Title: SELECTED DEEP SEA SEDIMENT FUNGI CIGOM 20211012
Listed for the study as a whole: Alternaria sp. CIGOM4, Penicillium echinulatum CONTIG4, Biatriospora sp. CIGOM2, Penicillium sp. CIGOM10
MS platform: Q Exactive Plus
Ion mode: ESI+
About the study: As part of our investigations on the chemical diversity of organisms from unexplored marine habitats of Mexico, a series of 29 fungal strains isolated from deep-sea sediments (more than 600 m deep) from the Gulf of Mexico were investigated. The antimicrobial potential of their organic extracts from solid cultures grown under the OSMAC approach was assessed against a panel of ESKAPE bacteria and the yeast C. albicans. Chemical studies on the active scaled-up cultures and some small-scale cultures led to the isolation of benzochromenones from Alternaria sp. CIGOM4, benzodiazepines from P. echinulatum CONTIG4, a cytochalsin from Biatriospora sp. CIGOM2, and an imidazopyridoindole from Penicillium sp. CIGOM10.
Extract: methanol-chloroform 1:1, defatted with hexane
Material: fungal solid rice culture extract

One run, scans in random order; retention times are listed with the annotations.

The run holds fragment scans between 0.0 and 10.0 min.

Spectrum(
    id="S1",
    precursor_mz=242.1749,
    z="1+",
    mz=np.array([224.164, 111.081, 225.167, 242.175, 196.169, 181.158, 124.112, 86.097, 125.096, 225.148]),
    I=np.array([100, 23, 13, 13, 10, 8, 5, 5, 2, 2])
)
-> Likely formula C13H23NO3 ([M+H]+, ion C13H24NO3+). Retention time: 3.3 min.
Peaks: 86.097 C5H12N+; 111.081 C7H11O+; 124.112 C8H14N+; 181.158 C12H21O+; 196.169 C12H22NO+; 224.164 C13H22NO2+; 242.175 C13H24NO3+ precursor
Structure candidates for C13H23NO3 [M+H]+, most likely first: 30% 2-[[(E)-hept-2-enoyl]amino]-4-methylpentanoic acid, CCCCC=CC(=O)NC(CC(C)C)C(=O)O; 4% CCCCC=CC(=O)NC(C(=O)O)C(C)CC (in silico); 66% not listed

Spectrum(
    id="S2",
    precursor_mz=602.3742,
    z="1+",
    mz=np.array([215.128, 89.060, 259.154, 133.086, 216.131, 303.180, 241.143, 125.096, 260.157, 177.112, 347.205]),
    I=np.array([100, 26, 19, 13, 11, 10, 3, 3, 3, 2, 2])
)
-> Likely formula C27H52O13 ([M+NH4]+, ion C27H56NO13+). Retention time: 3.5 min.
Peaks: 89.060 C4H9O2+; 133.086 C6H13O3+; 215.128 C11H19O4+; 259.154 C13H23O5+
Structure candidates for C27H52O13 [M+NH4]+, most likely first: 15% O=C(O)CCCCCCCC(=O)OCCOCCOCCOCCOCCOCCOCCOCCOCCO (in silico); 7% O=C(CCCCCCCC(=O)OCCOCCOCCOCCOCCO)OCCOCCOCCOCCO (in silico); 78% not listed

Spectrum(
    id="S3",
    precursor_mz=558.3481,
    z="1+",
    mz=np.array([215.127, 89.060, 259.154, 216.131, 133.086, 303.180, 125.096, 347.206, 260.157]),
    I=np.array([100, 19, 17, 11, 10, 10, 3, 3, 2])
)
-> Likely formula C25H48O12 ([M+NH4]+, ion C25H52NO12+). Retention time: 3.5 min.
Peaks: 89.060 C4H9O2+; 133.086 C6H13O3+; 215.127 C11H19O4+; 259.154 C13H23O5+; 303.180 C15H27O6+
Structure candidates for C25H48O12 [M+NH4]+, most likely first: 13% O=C(O)CCCCCCCC(=O)OCCOCCOCCOCCOCCOCCOCCOCCO (in silico); 9% O=C(CCCCCCCC(=O)OCCOCCOCCOCCO)OCCOCCOCCOCCO (in silico); 78% not listed

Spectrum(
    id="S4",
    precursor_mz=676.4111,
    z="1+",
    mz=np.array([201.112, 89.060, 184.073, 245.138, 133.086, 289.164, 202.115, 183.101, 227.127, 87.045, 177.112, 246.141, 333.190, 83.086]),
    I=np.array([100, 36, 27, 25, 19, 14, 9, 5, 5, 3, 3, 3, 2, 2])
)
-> Likely formula C30H58O15 ([M+NH4]+, ion C30H62NO15+). Retention time: 3.3 min.
Peaks: 89.060 C4H9O2+; 133.086 C6H13O3+; 183.101 C10H15O3+; 184.073 C9H12O4+•; 201.112 C10H17O4+; 245.138 C12H21O5+
Structure candidates for C30H58O15 [M+NH4]+, most likely first: 7% O=C(O)CCCCCCC(=O)OCCOCCOCCOCCOCCOCCOCCOCCOCCOCCOCCO (in silico); 4% O=C(CCCCCCC(=O)OCCOCCOCCOCCOCCOCCO)OCCOCCOCCOCCOCCO (in silico); 89% not listed

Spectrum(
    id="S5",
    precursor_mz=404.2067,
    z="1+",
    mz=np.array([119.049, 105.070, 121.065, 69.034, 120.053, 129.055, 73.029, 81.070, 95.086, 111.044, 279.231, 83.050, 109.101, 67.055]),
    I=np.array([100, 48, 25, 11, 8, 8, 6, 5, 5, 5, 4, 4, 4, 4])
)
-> Likely formula C22H26O6 ([M+NH4]+, ion C22H30NO6+). Retention time: 4.6 min.
Peaks: 69.034 C4H5O+; 73.029 C3H5O2+; 81.070 C6H9+; 83.050 C5H7O+; 95.086 C7H11+; 105.070 C8H9+; 109.101 C8H13+; 111.044 C6H7O2+; 119.049 C8H7O+; 121.065 C8H9O+; 129.055 C6H9O3+
Structure candidates for C22H26O6 [M+NH4]+, most likely first: 20% Cc1ccc(C2OC3COC(c4ccc(C)cc4)OC3C(C(O)CO)O2)cc1; 7% Cc1ccc(C2OCC(C(O)C(O)C3COC(c4ccc(C)cc4)O3)O2)cc1; 4% Cc1ccccc1C1OC2COC(c3ccccc3C)OC2C(C(O)CO)O1; 4% Cc1ccc(C2OCC(C3OC(c4ccc(C)cc4)OC3C(O)CO)O2)cc1; 3% Cc1cccc(C2OC3COC(c4cccc(C)c4)OC3C(C(O)CO)O2)c1; 62% not listed

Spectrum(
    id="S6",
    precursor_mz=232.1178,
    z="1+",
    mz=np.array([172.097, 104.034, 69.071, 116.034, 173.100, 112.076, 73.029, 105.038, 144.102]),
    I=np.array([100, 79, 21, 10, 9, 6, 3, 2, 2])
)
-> Likely formula C10H17NO5 ([M+H]+, ion C10H18NO5+). Retention time: 3.5 min.
Peaks: 69.071 C5H9+; 104.034 C3H6NO3+; 112.076 C6H10NO+; 116.034 C4H6NO3+; 172.097 C8H14NO3+
Structure candidates for C10H17NO5 [M+H]+, most likely first: 9% methyl 2-[(2-methoxy-2-oxoacetyl)amino]-4-methylpentanoate, COC(=O)C(=O)NC(CC(C)C)C(=O)OC; 4% CCC(C)C(NC(=O)C(=O)OC)C(=O)OC (in silico); 87% not listed

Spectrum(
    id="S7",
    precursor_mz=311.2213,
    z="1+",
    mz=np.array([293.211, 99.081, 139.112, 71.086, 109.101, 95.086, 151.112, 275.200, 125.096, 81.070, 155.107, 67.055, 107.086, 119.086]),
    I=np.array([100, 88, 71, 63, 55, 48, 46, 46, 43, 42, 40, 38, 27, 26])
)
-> Ion formula C18H31O4+; adduct and structure open. Retention time: 4.3 min.
Peaks: 67.055 C5H7+; 71.086 C5H11+; 81.070 C6H9+; 95.086 C7H11+; 99.081 C6H11O+; 107.086 C8H11+; 109.101 C8H13+; 119.086 C9H11+; 125.096 C8H13O+; 139.112 C9H15O+; 151.112 C10H15O+; 155.107 C9H15O2+; 293.211 C18H29O3+

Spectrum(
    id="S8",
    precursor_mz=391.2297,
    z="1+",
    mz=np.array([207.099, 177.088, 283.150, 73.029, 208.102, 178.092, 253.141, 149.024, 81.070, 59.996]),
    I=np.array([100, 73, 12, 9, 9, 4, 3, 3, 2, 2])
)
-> C15H30N6O6, seen as [M+H]+; assigned to Hexa(methoxymethyl)melamine, COCN(COC)c1nc(N(COC)COC)nc(N(COC)COC)n1. Retention time: 3.8 min.
Peaks: 73.029 C3H5O2+
Structure candidates for C15H30N6O6 [M+H]+, most likely first: 90% Hexa(methoxymethyl)melamine, COCN(COC)c1nc(N(COC)COC)nc(N(COC)COC)n1; 10% not listed

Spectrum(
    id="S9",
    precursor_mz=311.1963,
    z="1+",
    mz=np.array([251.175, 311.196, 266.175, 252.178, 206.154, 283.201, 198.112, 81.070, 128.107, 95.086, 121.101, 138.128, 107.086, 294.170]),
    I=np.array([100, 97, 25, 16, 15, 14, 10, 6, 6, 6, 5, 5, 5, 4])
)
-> Likely formula C16H26N2O4 ([M+H]+, ion C16H27N2O4+). Retention time: 4.1 min.
Peaks: 81.070 C6H9+; 95.086 C7H11+; 107.086 C8H11+; 121.101 C9H13+; 128.107 C7H14NO+; 138.128 C9H16N+; 198.112 C10H16NO3+; 206.154 C13H20NO+; 251.175 C14H23N2O2+; 294.170 C16H24NO4+; 311.196 C16H27N2O4+ precursor

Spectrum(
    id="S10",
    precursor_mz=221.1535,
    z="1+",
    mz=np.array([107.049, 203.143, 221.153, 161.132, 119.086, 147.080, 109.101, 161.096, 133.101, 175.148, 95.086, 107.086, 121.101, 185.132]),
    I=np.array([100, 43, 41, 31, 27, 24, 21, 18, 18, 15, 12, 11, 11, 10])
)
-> Ion formula C14H21O2+; adduct and structure open. Retention time: 3.5 min.
Peaks: 95.086 C7H11+; 107.049 C7H7O+; 107.086 C8H11+; 109.101 C8H13+; 119.086 C9H11+; 121.101 C9H13+; 133.101 C10H13+; 147.080 C10H11O+; 161.096 C11H13O+; 161.132 C12H17+; 175.148 C13H19+; 185.132 C14H17+; 203.143 C14H19O+; 221.153 C14H21O2+ precursor

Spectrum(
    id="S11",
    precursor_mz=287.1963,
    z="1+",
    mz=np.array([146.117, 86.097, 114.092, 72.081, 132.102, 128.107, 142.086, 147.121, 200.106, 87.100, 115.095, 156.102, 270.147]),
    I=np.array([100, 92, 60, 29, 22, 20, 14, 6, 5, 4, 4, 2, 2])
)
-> Likely formula C14H26N2O4 ([M+H]+, ion C14H27N2O4+). Retention time: 3.3 min.
Peaks: 72.081 C4H10N+; 86.097 C5H12N+; 114.092 C6H12NO+; 128.107 C7H14NO+; 132.102 C6H14NO2+; 142.086 C7H12NO2+; 146.117 C7H16NO2+

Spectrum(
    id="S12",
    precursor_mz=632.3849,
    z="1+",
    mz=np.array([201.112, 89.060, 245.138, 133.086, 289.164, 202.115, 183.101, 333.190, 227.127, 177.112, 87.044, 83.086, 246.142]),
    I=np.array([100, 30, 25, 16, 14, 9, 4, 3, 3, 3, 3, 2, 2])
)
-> Likely formula C28H54O14 ([M+NH4]+, ion C28H58NO14+). Retention time: 3.3 min.
Peaks: 89.060 C4H9O2+; 133.086 C6H13O3+; 183.101 C10H15O3+; 201.112 C10H17O4+; 245.138 C12H21O5+
Structure candidates for C28H54O14 [M+NH4]+, most likely first: 13% O=C(CCCCCCC(=O)OCCOCCOCCOCCOCCO)OCCOCCOCCOCCOCCO (in silico); 6% O=C(O)CCCCCCC(=O)OCCOCCOCCOCCOCCOCCOCCOCCOCCOCCO (in silico); 81% not listed

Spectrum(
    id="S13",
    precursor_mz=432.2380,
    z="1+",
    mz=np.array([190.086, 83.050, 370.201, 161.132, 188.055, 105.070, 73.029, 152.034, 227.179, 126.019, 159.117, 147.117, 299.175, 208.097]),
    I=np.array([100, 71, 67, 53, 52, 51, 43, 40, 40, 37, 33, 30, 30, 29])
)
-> Likely formula C24H33NO6 ([M+H]+, ion C24H34NO6+). Retention time: 4.1 min.
Peaks: 73.029 C3H5O2+; 83.050 C5H7O+; 105.070 C8H9+; 126.019 C5H4NO3+; 147.117 C11H15+; 152.034 C7H6NO3+; 159.117 C12H15+; 161.132 C12H17+; 188.055 C7H10NO5+; 190.086 C11H12NO2+; 208.097 C11H14NO3+

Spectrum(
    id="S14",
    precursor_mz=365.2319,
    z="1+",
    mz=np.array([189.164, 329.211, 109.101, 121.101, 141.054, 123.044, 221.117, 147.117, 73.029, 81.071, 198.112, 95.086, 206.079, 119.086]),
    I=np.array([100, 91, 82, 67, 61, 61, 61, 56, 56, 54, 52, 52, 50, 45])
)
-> Level 4: C21H32O5 | [M+H]+. Retention time: 4.0 min.
Peaks: 73.029 C3H5O2+; 81.071 C6H9+; 95.086 C7H11+; 109.101 C8H13+; 119.086 C9H11+; 121.101 C9H13+; 123.044 C7H7O2+; 141.054 C7H9O3+; 147.117 C11H15+; 189.164 C14H21+; 221.117 C13H17O3+; 329.211 C21H29O3+

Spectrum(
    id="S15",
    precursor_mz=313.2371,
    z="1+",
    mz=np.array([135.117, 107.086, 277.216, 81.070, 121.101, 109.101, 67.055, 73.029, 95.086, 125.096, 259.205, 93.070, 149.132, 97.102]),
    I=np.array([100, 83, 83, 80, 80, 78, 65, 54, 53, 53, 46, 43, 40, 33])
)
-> Ion formula C18H33O4+; adduct and structure open. Retention time: 4.6 min.
Peaks: 67.055 C5H7+; 73.029 C3H5O2+; 81.070 C6H9+; 93.070 C7H9+; 95.086 C7H11+; 97.102 C7H13+; 107.086 C8H11+; 109.101 C8H13+; 121.101 C9H13+; 125.096 C8H13O+; 135.117 C10H15+; 149.132 C11H17+; 259.205 C18H27O+

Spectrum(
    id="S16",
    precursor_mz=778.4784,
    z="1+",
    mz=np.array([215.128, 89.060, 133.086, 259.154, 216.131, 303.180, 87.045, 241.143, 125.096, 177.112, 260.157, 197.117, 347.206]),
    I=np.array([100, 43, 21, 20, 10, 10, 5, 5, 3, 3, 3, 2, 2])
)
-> Likely formula C35H68O17 ([M+NH4]+, ion C35H72NO17+). Retention time: 3.6 min.
Peaks: 87.045 C4H7O2+; 89.060 C4H9O2+; 133.086 C6H13O3+; 215.128 C11H19O4+; 241.143 C13H21O4+; 259.154 C13H23O5+; 303.180 C15H27O6+
Structure candidates for C35H68O17 [M+NH4]+, most likely first: 22% O=C(O)CCCCCCCC(=O)OCCOCCOCCOCCOCCOCCOCCOCCOCCOCCOCCOCCOCCO (in silico); 78% not listed

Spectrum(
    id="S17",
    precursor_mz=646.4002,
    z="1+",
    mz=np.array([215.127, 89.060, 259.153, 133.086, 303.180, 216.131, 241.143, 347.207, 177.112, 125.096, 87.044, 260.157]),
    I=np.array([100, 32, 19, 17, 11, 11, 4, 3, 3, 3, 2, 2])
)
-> Likely formula C29H56O14 ([M+NH4]+, ion C29H60NO14+). Retention time: 3.6 min.
Peaks: 89.060 C4H9O2+; 133.086 C6H13O3+; 215.127 C11H19O4+; 303.180 C15H27O6+
Structure candidates for C29H56O14 [M+NH4]+, most likely first: 16% O=C(O)CCCCCCCC(=O)OCCOCCOCCOCCOCCOCCOCCOCCOCCOCCO (in silico); 84% not listed

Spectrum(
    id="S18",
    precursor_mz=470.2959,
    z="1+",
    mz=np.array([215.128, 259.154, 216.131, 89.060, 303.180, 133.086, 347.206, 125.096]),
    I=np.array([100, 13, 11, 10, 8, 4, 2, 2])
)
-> Likely formula C21H40O10 ([M+NH4]+, ion C21H44NO10+). Retention time: 3.4 min.
Peaks: 89.060 C4H9O2+; 133.086 C6H13O3+; 215.128 C11H19O4+
Structure candidates for C21H40O10 [M+NH4]+, most likely first: 21% O=C(O)CCCCCCCC(=O)OCCOCCOCCOCCOCCOCCO (in silico); 79% not listed

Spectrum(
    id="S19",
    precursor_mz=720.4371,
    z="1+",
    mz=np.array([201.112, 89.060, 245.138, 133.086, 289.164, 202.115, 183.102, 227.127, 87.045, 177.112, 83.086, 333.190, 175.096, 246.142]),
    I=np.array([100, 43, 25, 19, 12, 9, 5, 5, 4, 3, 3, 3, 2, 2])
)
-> Likely formula C32H62O16 ([M+NH4]+, ion C32H66NO16+). Retention time: 3.4 min.
Peaks: 87.045 C4H7O2+; 89.060 C4H9O2+; 133.086 C6H13O3+; 183.102 C10H15O3+; 201.112 C10H17O4+; 245.138 C12H21O5+
Structure candidates for C32H62O16 [M+NH4]+, most likely first: 8% O=C(CCCCCCC(=O)OCCOCCOCCOCCOCCOCCO)OCCOCCOCCOCCOCCOCCO (in silico); 8% O=C(O)CCCCCCC(=O)OCCOCCOCCOCCOCCOCCOCCOCCOCCOCCOCCOCCO (in silico); 84% not listed

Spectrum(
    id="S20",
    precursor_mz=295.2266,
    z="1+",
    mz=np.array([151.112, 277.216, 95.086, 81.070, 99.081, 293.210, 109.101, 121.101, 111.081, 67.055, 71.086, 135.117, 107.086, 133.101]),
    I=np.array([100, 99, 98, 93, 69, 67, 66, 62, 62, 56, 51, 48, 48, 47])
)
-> Ion formula C18H31O3+; adduct and structure open. Retention time: 4.3 min.
Peaks: 67.055 C5H7+; 71.086 C5H11+; 81.070 C6H9+; 95.086 C7H11+; 99.081 C6H11O+; 107.086 C8H11+; 109.101 C8H13+; 111.081 C7H11O+; 121.101 C9H13+; 133.101 C10H13+; 135.117 C10H15+; 151.112 C10H15O+

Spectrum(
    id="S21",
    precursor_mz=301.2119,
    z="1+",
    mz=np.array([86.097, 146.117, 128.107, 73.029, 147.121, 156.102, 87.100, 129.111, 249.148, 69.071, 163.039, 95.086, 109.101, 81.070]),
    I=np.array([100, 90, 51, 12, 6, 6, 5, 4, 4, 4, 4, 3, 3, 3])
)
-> Likely formula C15H28N2O4 ([M+H]+, ion C15H29N2O4+). Retention time: 3.8 min.
Peaks: 73.029 C3H5O2+; 86.097 C5H12N+; 128.107 C7H14NO+; 146.117 C7H16NO2+; 156.102 C8H14NO2+

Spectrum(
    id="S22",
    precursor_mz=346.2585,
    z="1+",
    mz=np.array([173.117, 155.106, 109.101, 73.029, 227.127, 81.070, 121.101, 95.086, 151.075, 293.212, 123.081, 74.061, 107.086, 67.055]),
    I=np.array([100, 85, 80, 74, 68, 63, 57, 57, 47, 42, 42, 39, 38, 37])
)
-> Ion formula C18H36NO5+; adduct and structure open. Retention time: 4.4 min.
Peaks: 67.055 C5H7+; 73.029 C3H5O2+; 81.070 C6H9+; 95.086 C7H11+; 107.086 C8H11+; 109.101 C8H13+; 121.101 C9H13+; 123.081 C8H11O+; 151.075 C9H11O2+; 155.106 C9H15O2+; 173.117 C9H17O3+; 293.212 C18H29O3+

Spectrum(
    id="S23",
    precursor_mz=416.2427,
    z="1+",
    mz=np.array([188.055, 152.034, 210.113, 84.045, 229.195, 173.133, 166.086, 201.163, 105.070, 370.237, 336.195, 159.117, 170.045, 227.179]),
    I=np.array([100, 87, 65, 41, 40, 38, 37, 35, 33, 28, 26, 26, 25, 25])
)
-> Likely formula C24H33NO5 ([M+H]+, ion C24H34NO5+). Retention time: 4.5 min.
Peaks: 84.045 C4H6NO+; 105.070 C8H9+; 152.034 C7H6NO3+; 159.117 C12H15+; 166.086 C9H12NO2+; 170.045 C7H8NO4+; 173.133 C13H17+; 188.055 C7H10NO5+; 210.113 C11H16NO3+; 229.195 C17H25+

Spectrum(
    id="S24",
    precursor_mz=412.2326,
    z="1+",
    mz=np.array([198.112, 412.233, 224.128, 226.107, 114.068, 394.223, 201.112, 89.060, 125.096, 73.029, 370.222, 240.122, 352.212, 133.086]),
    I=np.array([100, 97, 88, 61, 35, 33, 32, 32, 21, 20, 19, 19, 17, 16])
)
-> Ion formula C21H34NO7+; adduct and structure open. Retention time: 3.5 min.
Peaks: 73.029 C3H5O2+; 89.060 C4H9O2+; 125.096 C8H13O+; 133.086 C6H13O3+; 198.112 C10H16NO3+; 201.112 C10H17O4+; 224.128 C12H18NO3+; 226.107 C11H16NO4+; 370.222 C19H32NO6+; 394.223 C21H32NO6+; 412.233 C21H34NO7+ precursor

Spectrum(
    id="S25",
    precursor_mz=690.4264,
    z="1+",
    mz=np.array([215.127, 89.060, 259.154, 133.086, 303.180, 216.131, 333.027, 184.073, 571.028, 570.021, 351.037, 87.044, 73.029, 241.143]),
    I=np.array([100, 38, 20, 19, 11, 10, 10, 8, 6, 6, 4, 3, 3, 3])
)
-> Likely formula C31H60O15 ([M+NH4]+, ion C31H64NO15+). Retention time: 3.7 min.
Peaks: 89.060 C4H9O2+; 133.086 C6H13O3+; 215.127 C11H19O4+; 259.154 C13H23O5+
Structure candidates for C31H60O15 [M+NH4]+, most likely first: 20% O=C(O)CCCCCCCC(=O)OCCOCCOCCOCCOCCOCCOCCOCCOCCOCCOCCO (in silico); 80% not listed

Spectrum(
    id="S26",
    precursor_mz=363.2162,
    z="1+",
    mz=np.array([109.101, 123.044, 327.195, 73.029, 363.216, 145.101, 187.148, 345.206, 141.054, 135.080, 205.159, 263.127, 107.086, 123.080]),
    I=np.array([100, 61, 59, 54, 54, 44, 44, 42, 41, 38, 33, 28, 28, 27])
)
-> Level 4: C21H30O5 | [M+H]+. Retention time: 3.4 min.
Peaks: 73.029 C3H5O2+; 107.086 C8H11+; 109.101 C8H13+; 123.044 C7H7O2+; 123.080 C8H11O+; 135.080 C9H11O+; 141.054 C7H9O3+; 145.101 C11H13+; 187.148 C14H19+; 205.159 C14H21O+; 327.195 C21H27O3+; 363.216 C21H31O5+ precursor

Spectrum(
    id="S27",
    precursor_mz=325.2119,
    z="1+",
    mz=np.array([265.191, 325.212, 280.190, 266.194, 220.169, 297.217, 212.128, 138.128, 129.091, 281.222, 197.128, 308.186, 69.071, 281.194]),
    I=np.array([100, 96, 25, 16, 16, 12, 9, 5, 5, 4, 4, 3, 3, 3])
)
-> Likely formula C17H28N2O4 ([M+H]+, ion C17H29N2O4+). Class: Carboxylic acids and derivatives. Retention time: 4.5 min.
Peaks: 129.091 C7H13O2+; 138.128 C9H16N+; 212.128 C11H18NO3+; 220.169 C14H22NO+; 265.191 C15H25N2O2+; 325.212 C17H29N2O4+ precursor

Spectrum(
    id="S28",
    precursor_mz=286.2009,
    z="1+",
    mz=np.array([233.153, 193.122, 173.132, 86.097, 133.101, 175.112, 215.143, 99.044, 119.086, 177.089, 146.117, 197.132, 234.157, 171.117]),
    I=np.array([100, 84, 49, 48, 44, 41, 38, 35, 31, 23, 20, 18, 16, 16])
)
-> Ion formula C15H28NO4+; adduct and structure open. Retention time: 3.7 min.
Peaks: 99.044 C5H7O2+; 119.086 C9H11+; 133.101 C10H13+; 171.117 C13H15+; 173.132 C13H17+; 175.112 C12H15O+; 193.122 C12H17O2+; 197.132 C15H17+; 215.143 C15H19O+; 233.153 C15H21O2+
